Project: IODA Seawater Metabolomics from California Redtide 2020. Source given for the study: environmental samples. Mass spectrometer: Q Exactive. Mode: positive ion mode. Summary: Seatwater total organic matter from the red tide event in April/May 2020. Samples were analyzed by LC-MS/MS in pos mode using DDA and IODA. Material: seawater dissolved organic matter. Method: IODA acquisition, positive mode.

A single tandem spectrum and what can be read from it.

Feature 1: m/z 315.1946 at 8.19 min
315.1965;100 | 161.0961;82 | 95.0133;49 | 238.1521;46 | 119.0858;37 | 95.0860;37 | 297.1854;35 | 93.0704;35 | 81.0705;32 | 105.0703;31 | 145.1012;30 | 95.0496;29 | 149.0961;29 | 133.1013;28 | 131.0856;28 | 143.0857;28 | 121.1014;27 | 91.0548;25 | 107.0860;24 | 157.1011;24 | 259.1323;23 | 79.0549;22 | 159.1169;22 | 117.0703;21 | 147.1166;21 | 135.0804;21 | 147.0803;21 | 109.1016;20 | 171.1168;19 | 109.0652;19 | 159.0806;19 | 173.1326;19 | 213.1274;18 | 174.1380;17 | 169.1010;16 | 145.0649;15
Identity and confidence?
The ion is C20H27O3+.
Peak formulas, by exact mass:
315.1965: C20H27O3+ (precursor)
297.1854: C20H25O2+
259.1323: C16H19O3+
213.1274: C15H17O+
173.1326: C13H17+
171.1168: C13H15+
169.1010: C13H13+
161.0961: C11H13O+
159.1169: C12H15+
159.0806: C11H11O+
157.1011: C12H13+
149.0961: C10H13O+
147.1166: C11H15+
147.0803: C10H11O+
145.0649: C10H9O+
143.0857: C11H11+
119.0858: C9H11+
117.0703: C9H9+
109.1016: C8H13+
109.0652: C7H9O+
107.0860: C8H11+
105.0703: C8H9+
95.0860: C7H11+
95.0496: C6H7O+
95.0133: C5H3O2+
93.0704: C7H9+
91.0548: C7H7+
81.0705: C6H9+
79.0549: C6H7+
